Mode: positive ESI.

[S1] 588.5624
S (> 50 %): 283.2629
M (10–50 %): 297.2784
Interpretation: No confident match or formula. Retention 6.7 min.

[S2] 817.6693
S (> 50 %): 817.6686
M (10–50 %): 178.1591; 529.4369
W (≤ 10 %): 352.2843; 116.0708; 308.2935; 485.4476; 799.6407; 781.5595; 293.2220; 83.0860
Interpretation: Not annotated. Retention 6.7 min.

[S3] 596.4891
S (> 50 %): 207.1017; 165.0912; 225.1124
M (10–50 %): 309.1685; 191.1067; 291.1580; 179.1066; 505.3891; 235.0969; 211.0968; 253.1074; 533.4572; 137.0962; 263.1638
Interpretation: Ion C35H66NO6+, likely [M+NH4]+ of C35H62O6; structure open. Retention 6.8 min.
Assigned peaks: 533.4572 = C34H61O4+; 309.1685 = C17H25O5+; 291.1580 = C17H23O4+; 263.1638 = C16H23O3+; 253.1074 = C13H17O5+; 235.0969 = C13H15O4+; 225.1124 = C12H17O4+; 211.0968 = C11H15O4+; 207.1017 = C12H15O3+; 191.1067 = C12H15O2+; 179.1066 = C11H15O2+; 165.0912 = C10H13O2+; 137.0962 = C9H13O+

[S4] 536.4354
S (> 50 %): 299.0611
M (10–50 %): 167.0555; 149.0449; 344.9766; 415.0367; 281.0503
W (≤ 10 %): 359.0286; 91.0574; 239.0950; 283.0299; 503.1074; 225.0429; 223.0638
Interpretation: No annotation. Retention 6.8 min.

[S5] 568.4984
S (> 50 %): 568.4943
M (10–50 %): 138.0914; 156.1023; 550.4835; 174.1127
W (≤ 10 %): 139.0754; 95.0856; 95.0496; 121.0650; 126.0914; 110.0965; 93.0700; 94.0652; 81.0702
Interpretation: Composition C34H66NO5+; not identified further. Retention 6.9 min.
Assigned peaks: 568.4943 = C34H66NO5+ precursor; 550.4835 = C34H64NO4+; 174.1127 = C8H16NO3+; 156.1023 = C8H14NO2+; 139.0754 = C8H11O2+; 138.0914 = C8H12NO+; 126.0914 = C7H12NO+; 121.0650 = C8H9O+; 110.0965 = C7H12N+; 95.0856 = C7H11+; 95.0496 = C6H7O+; 94.0652 = C6H8N+; 93.0700 = C7H9+; 81.0702 = C6H9+

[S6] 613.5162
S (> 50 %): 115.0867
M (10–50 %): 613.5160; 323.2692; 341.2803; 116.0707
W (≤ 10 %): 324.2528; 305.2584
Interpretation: Ion C35H69N2O6+, likely [M+H]+ of C35H68N2O6; structure open. Retention 6.9 min.
Assigned peaks: 613.5160 = C35H69N2O6+ precursor; 341.2803 = C19H37N2O3+; 324.2528 = C19H34NO3+; 323.2692 = C19H35N2O2+; 305.2584 = C19H33N2O+; 116.0707 = C5H10NO2+; 115.0867 = C5H11N2O+
Chance of each structure for C35H68N2O6 [M+H]+: CCCCCCCCCCCCCC(O)CC(=O)OC(CCCCCCCCCCC)CC(=O)NC(CCCN)C(=O)O (in silico): 0.20; something else: 0.80

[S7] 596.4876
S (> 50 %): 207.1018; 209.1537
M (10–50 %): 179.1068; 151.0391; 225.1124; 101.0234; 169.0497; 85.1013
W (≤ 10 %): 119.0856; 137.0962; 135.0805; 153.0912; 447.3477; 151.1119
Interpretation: Ion C35H66NO6+, likely [M+NH4]+ of C35H62O6; structure open. Retention 7.0 min.
Assigned peaks: 225.1124 = C12H17O4+; 209.1537 = C13H21O2+; 207.1018 = C12H15O3+; 179.1068 = C11H15O2+; 169.0497 = C8H9O4+; 153.0912 = C9H13O2+; 151.1119 = C10H15O+; 151.0391 = C8H7O3+; 137.0962 = C9H13O+; 135.0805 = C9H11O+; 119.0856 = C9H11+; 101.0234 = C4H5O3+; 85.1013 = C6H13+

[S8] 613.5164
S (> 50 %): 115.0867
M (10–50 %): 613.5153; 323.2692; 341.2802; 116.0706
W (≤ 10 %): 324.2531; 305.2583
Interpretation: Ion C35H69N2O6+, likely [M+H]+ of C35H68N2O6; structure open. Class: Carboxylic acids and derivatives. Retention 7.0 min.
Assigned peaks: 613.5153 = C35H69N2O6+ precursor; 341.2802 = C19H37N2O3+; 324.2531 = C19H34NO3+; 323.2692 = C19H35N2O2+; 305.2583 = C19H33N2O+; 116.0706 = C5H10NO2+; 115.0867 = C5H11N2O+
Chance of each structure for C35H68N2O6 [M+H]+: CCCCCCCCCCCCCC(O)CC(=O)OC(CCCCCCCCCCC)CC(=O)NC(CCCN)C(=O)O (in silico): 0.20; something else: 0.80

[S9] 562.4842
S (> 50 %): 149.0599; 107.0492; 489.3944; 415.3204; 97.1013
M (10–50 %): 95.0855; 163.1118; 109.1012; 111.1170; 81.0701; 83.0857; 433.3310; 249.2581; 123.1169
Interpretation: Ion C35H64NO4+, likely [M+NH4]+ of C35H60O4; structure open. Retention 7.0 min.
Assigned peaks: 489.3944 = C31H53O4+; 433.3310 = C27H45O4+; 249.2581 = C18H33+; 163.1118 = C11H15O+; 149.0599 = C9H9O2+; 123.1169 = C9H15+; 111.1170 = C8H15+; 109.1012 = C8H13+; 107.0492 = C7H7O+; 97.1013 = C7H13+; 95.0855 = C7H11+; 83.0857 = C6H11+; 81.0701 = C6H9+

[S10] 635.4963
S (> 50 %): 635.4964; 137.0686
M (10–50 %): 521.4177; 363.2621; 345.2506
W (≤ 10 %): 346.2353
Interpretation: Ion C35H68N2NaO6+, likely [M+Na]+ of C35H68N2O6; structure open. Class: Carboxylic acids and derivatives. Another ion of the same compound would help confirm this. Retention 7.0 min.
Assigned peaks: 635.4964 = C35H68N2NaO6+ precursor; 363.2621 = C19H36N2NaO3+; 346.2353 = C19H33NNaO3+; 345.2506 = C19H34N2NaO2+; 137.0686 = C5H10N2NaO+

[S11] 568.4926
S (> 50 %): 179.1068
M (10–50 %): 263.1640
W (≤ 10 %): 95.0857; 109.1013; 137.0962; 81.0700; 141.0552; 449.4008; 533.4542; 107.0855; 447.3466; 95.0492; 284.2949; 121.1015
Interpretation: Ion formula probably C34H66NO5+. Retention 7.0 min.
Assigned peaks: 533.4542 = C34H61O4+; 449.4008 = C29H53O3+; 284.2949 = C18H38NO+; 263.1640 = C16H23O3+; 179.1068 = C11H15O2+; 141.0552 = C7H9O3+; 137.0962 = C9H13O+; 121.1015 = C9H13+; 109.1013 = C8H13+; 107.0855 = C8H11+; 95.0857 = C7H11+; 95.0492 = C6H7O+; 81.0700 = C6H9+

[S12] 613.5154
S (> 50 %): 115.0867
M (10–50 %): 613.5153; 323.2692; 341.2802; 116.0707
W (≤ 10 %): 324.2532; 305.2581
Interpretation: Ion C35H69N2O6+, likely [M+H]+ of C35H68N2O6; structure open. Retention 7.1 min.
Assigned peaks: 613.5153 = C35H69N2O6+ precursor; 341.2802 = C19H37N2O3+; 324.2532 = C19H34NO3+; 323.2692 = C19H35N2O2+; 305.2581 = C19H33N2O+; 116.0707 = C5H10NO2+; 115.0867 = C5H11N2O+
Chance of each structure for C35H68N2O6 [M+H]+: CCCCCCCCCCCCCC(O)CC(=O)OC(CCCCCCCCCCC)CC(=O)NC(CCCN)C(=O)O (in silico): 0.20; something else: 0.80

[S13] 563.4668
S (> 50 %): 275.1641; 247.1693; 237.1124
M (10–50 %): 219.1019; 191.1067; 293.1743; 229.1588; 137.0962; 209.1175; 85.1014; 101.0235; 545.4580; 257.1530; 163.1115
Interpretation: Ion C35H63O5+, likely [M+H]+ of C35H62O5; structure open. Retention 7.1 min.
Assigned peaks: 545.4580 = C35H61O4+; 293.1743 = C17H25O4+; 275.1641 = C17H23O3+; 257.1530 = C17H21O2+; 247.1693 = C16H23O2+; 237.1124 = C13H17O4+; 229.1588 = C16H21O+; 219.1019 = C13H15O3+; 209.1175 = C12H17O3+; 191.1067 = C12H15O2+; 163.1115 = C11H15O+; 137.0962 = C9H13O+; 101.0235 = C4H5O3+; 85.1014 = C6H13+

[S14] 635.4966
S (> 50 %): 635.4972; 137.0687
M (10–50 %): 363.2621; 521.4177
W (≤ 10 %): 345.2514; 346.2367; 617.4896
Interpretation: Ion C35H68N2NaO6+, likely [M+Na]+ of C35H68N2O6; structure open. Class: Carboxylic acids and derivatives. Another ion of the same compound would help confirm this. Retention 7.1 min.
Assigned peaks: 635.4972 = C35H68N2NaO6+ precursor; 617.4896 = C35H66N2NaO5+; 363.2621 = C19H36N2NaO3+; 345.2514 = C19H34N2NaO2+; 137.0687 = C5H10N2NaO+

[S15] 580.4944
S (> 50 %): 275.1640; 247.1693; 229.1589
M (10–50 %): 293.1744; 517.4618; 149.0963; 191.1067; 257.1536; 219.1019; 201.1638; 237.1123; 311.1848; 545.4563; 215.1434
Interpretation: Ion C35H66NO5+, likely [M+NH4]+ of C35H62O5; structure open. Retention 7.1 min.
Assigned peaks: 545.4563 = C35H61O4+; 517.4618 = C34H61O3+; 311.1848 = C17H27O5+; 293.1744 = C17H25O4+; 275.1640 = C17H23O3+; 257.1536 = C17H21O2+; 247.1693 = C16H23O2+; 237.1123 = C13H17O4+; 229.1589 = C16H21O+; 219.1019 = C13H15O3+; 215.1434 = C15H19O+; 201.1638 = C15H21+; 191.1067 = C12H15O2+; 149.0963 = C10H13O+

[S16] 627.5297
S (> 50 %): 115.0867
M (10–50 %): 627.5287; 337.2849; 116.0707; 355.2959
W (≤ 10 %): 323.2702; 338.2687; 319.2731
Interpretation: Ion C36H71N2O6+, likely [M+H]+ of C36H70N2O6; structure open. Class: Carboxylic acids and derivatives. Retention 7.2 min.
Assigned peaks: 627.5287 = C36H71N2O6+ precursor; 355.2959 = C20H39N2O3+; 338.2687 = C20H36NO3+; 337.2849 = C20H37N2O2+; 323.2702 = C19H35N2O2+; 319.2731 = C20H35N2O+; 116.0707 = C5H10NO2+; 115.0867 = C5H11N2O+

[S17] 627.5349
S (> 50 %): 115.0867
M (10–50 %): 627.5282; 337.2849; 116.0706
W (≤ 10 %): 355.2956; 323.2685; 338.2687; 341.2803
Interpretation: Ion C36H71N2O6+, likely [M+H]+ of C36H70N2O6; structure open. Class: Carboxylic acids and derivatives. Retention 7.2 min.
Assigned peaks: 627.5282 = C36H71N2O6+ precursor; 355.2956 = C20H39N2O3+; 341.2803 = C19H37N2O3+; 338.2687 = C20H36NO3+; 337.2849 = C20H37N2O2+; 323.2685 = C19H35N2O2+; 116.0706 = C5H10NO2+; 115.0867 = C5H11N2O+

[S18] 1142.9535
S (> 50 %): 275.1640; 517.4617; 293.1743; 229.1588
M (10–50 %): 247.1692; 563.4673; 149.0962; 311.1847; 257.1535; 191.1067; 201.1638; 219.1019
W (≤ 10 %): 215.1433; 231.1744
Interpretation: No annotation. Retention 7.2 min.

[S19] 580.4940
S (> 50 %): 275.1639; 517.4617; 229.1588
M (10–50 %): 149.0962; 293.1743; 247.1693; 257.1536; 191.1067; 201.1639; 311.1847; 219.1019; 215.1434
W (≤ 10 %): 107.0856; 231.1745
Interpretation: Ion formula probably C35H66NO5+. Retention 7.2 min.
Assigned peaks: 517.4617 = C34H61O3+; 311.1847 = C17H27O5+; 293.1743 = C17H25O4+; 275.1639 = C17H23O3+; 257.1536 = C17H21O2+; 247.1693 = C16H23O2+; 231.1745 = C16H23O+; 229.1588 = C16H21O+; 219.1019 = C13H15O3+; 215.1434 = C15H19O+; 201.1639 = C15H21+; 191.1067 = C12H15O2+; 149.0962 = C10H13O+; 107.0856 = C8H11+

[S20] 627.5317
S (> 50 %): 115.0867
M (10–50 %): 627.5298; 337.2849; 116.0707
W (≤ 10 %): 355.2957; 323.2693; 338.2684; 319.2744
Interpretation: Ion C36H71N2O6+, likely [M+H]+ of C36H70N2O6; structure open. Class: Carboxylic acids and derivatives. Retention 7.3 min.
Assigned peaks: 627.5298 = C36H71N2O6+ precursor; 355.2957 = C20H39N2O3+; 338.2684 = C20H36NO3+; 337.2849 = C20H37N2O2+; 323.2693 = C19H35N2O2+; 319.2744 = C20H35N2O+; 116.0707 = C5H10NO2+; 115.0867 = C5H11N2O+

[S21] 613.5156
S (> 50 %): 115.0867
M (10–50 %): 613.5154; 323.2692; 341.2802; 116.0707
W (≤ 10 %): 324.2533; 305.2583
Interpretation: Ion C35H69N2O6+, likely [M+H]+ of C35H68N2O6; structure open. Class: Carboxylic acids and derivatives. Retention 7.3 min.
Assigned peaks: 613.5154 = C35H69N2O6+ precursor; 341.2802 = C19H37N2O3+; 324.2533 = C19H34NO3+; 323.2692 = C19H35N2O2+; 305.2583 = C19H33N2O+; 116.0707 = C5H10NO2+; 115.0867 = C5H11N2O+
Chance of each structure for C35H68N2O6 [M+H]+: CCCCCCCCCCCCCC(O)CC(=O)OC(CCCCCCCCCCC)CC(=O)NC(CCCN)C(=O)O (in silico): 0.20; something else: 0.80

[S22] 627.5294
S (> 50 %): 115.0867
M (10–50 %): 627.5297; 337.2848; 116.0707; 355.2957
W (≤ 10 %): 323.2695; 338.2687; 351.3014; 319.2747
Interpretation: Ion C36H71N2O6+, likely [M+H]+ of C36H70N2O6; structure open. Class: Carboxylic acids and derivatives. Retention 7.3 min.
Assigned peaks: 627.5297 = C36H71N2O6+ precursor; 355.2957 = C20H39N2O3+; 351.3014 = C21H39N2O2+; 338.2687 = C20H36NO3+; 337.2848 = C20H37N2O2+; 323.2695 = C19H35N2O2+; 319.2747 = C20H35N2O+; 116.0707 = C5H10NO2+; 115.0867 = C5H11N2O+

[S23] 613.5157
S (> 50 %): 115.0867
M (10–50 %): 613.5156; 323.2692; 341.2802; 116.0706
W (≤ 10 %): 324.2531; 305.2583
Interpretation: Ion C35H69N2O6+, likely [M+H]+ of C35H68N2O6; structure open. Class: Carboxylic acids and derivatives. Retention 7.4 min.
Assigned peaks: 613.5156 = C35H69N2O6+ precursor; 341.2802 = C19H37N2O3+; 324.2531 = C19H34NO3+; 323.2692 = C19H35N2O2+; 305.2583 = C19H33N2O+; 116.0706 = C5H10NO2+; 115.0867 = C5H11N2O+
Chance of each structure for C35H68N2O6 [M+H]+: CCCCCCCCCCCCCC(O)CC(=O)OC(CCCCCCCCCCC)CC(=O)NC(CCCN)C(=O)O (in silico): 0.20; something else: 0.80

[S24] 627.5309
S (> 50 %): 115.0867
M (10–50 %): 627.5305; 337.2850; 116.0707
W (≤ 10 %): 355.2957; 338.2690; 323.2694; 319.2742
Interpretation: Ion C36H71N2O6+, likely [M+H]+ of C36H70N2O6; structure open. Class: Carboxylic acids and derivatives. Retention 7.4 min.
Assigned peaks: 627.5305 = C36H71N2O6+ precursor; 355.2957 = C20H39N2O3+; 338.2690 = C20H36NO3+; 337.2850 = C20H37N2O2+; 323.2694 = C19H35N2O2+; 319.2742 = C20H35N2O+; 116.0707 = C5H10NO2+; 115.0867 = C5H11N2O+

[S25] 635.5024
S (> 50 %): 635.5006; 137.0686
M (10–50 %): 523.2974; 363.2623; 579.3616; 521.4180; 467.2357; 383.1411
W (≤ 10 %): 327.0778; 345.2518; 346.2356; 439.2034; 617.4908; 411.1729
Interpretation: No confident match or formula. Retention 7.4 min.

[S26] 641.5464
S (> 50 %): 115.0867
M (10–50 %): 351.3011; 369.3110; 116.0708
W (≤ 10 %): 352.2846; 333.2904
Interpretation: Ion C37H73N2O6+, likely [M+H]+ of C37H72N2O6; structure open. Class: Carboxylic acids and derivatives. Retention 7.4 min.
Assigned peaks: 369.3110 = C21H41N2O3+; 352.2846 = C21H38NO3+; 351.3011 = C21H39N2O2+; 333.2904 = C21H37N2O+; 116.0708 = C5H10NO2+; 115.0867 = C5H11N2O+
Chance of each structure for C37H72N2O6 [M+H]+: CCCCCCCCCCCCCC(O)CC(=O)OC(CCCCCCCCCCCCC)CC(=O)NC(CCCN)C(=O)O (in silico): 0.12; CC(C)CCCCCCCCCCC(O)CC(=O)OC(CCCCCCCCCCC(C)C)CC(=O)NC(CCCN)C(=O)O (in silico): 0.05; something else: 0.83

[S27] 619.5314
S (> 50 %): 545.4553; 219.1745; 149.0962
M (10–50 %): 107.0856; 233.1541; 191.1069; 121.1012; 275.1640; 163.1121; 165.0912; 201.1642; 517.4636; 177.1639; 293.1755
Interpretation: Ion formula probably C39H71O5+. Another ion of the same compound would help confirm this. Retention 7.4 min.
Assigned peaks: 545.4553 = C35H61O4+; 517.4636 = C34H61O3+; 293.1755 = C17H25O4+; 275.1640 = C17H23O3+; 233.1541 = C15H21O2+; 219.1745 = C15H23O+; 201.1642 = C15H21+; 191.1069 = C12H15O2+; 177.1639 = C13H21+; 165.0912 = C10H13O2+; 163.1121 = C11H15O+; 149.0962 = C10H13O+; 121.1012 = C9H13+; 107.0856 = C8H11+

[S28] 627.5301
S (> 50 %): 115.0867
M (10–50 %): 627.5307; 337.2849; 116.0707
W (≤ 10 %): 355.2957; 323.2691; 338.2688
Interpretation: Ion C36H71N2O6+, likely [M+H]+ of C36H70N2O6; structure open. Class: Carboxylic acids and derivatives. Retention 7.5 min.
Assigned peaks: 627.5307 = C36H71N2O6+ precursor; 355.2957 = C20H39N2O3+; 338.2688 = C20H36NO3+; 337.2849 = C20H37N2O2+; 323.2691 = C19H35N2O2+; 116.0707 = C5H10NO2+; 115.0867 = C5H11N2O+

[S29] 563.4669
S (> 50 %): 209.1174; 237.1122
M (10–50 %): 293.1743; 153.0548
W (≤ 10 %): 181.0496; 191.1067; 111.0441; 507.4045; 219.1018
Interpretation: Composition C35H63O5+; not identified further. Retention 7.5 min.
Assigned peaks: 507.4045 = C31H55O5+; 293.1743 = C17H25O4+; 237.1122 = C13H17O4+; 219.1018 = C13H15O3+; 209.1174 = C12H17O3+; 191.1067 = C12H15O2+; 181.0496 = C9H9O4+; 153.0548 = C8H9O3+; 111.0441 = C6H7O2+

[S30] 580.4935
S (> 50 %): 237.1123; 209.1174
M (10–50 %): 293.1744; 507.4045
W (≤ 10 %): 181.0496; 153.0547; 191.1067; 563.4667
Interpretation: Ion C35H66NO5+, likely [M+NH4]+ of C35H62O5; structure open. Retention 7.5 min.
Assigned peaks: 563.4667 = C35H63O5+; 507.4045 = C31H55O5+; 293.1744 = C17H25O4+; 237.1123 = C13H17O4+; 209.1174 = C12H17O3+; 191.1067 = C12H15O2+; 181.0496 = C9H9O4+; 153.0547 = C8H9O3+

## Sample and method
Organism or sample type: Amycolatopsis
MS platform: Q-Exactive
Preparation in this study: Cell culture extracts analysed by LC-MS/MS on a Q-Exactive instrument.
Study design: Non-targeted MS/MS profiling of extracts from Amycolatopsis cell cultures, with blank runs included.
Run details: material: cell culture extract; method: Q-Exactive LC-MS/MS
Title: Amycolatopsis Extracts
Accession: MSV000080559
